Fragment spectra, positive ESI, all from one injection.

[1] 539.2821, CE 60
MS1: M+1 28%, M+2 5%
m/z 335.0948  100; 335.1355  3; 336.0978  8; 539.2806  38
C26H44NaO10+; most likely C26H44O10 as [M+Na]+. No structure assigned. Class: Prenol lipids. Observed at 9.0 min.
Chance of each structure for C26H44O10 [M+Na]+: CC1CCC(C(C)(C)OC2OC(COC3OCC(O)C(O)C3O)C(O)C(O)C2O)CC2=C1CCC2C (34%); CC1=CCCC2(C)CCC(C(C)(C)OC3OC(COC4OCC(O)C(O)C4O)C(O)C(O)C3O)CC12 (in silico) (4%); other (62%)
Annotated peaks: m/z 539.2806 precursor; m/z 335.0948 C11H20NaO10+

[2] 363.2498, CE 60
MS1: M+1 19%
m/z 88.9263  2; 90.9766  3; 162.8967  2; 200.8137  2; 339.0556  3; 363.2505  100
Unknown. Observed at 9.0 min.

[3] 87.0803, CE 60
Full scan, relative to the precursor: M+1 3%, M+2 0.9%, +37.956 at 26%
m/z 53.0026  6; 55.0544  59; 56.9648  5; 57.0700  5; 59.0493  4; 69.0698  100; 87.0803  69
C5H11O+; most likely C5H10O as [M+H]+. No structure assigned. Class: Organooxygen compounds. Observed at 9.1 min.
Chance of each structure for C5H10O [M+H]+: Pentanal, CCCCC=O (6%); 2-Pentanone, CCCC(C)=O (5%); Isovaleraldehyde, CC(C)CC=O (5%); other (84%)
Annotated peaks: m/z 87.0803 precursor; m/z 69.0698 C5H9+ loss of H2O; m/z 59.0493 C3H7O+ loss of C2H4; m/z 57.0700 C4H9+ loss of CH2O; m/z 55.0544 C4H7+ loss of CH4O

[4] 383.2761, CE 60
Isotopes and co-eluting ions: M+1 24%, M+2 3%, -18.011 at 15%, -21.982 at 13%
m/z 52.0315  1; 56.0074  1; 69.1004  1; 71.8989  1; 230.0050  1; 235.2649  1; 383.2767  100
No annotation. Observed at 9.1 min.

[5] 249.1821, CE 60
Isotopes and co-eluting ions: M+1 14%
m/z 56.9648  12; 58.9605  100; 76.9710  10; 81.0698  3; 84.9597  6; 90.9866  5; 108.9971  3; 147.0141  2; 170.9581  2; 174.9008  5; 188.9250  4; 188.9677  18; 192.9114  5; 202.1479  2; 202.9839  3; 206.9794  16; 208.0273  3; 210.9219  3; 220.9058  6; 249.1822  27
No confident match or formula. Observed at 8.9 min.

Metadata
Source: Quercus ilex
Mass spectrometer: Thermo Q Exactive Orbitrap
Sample: treatment: combined stress (P. cinnamomi inoculation plus drought); material: leaf; time: day 12; method: positive mode; chromatography: Reversed phase; ACQUITY UPLC BEH C18 (100 x 2.1mm,1.7um)
Dataset: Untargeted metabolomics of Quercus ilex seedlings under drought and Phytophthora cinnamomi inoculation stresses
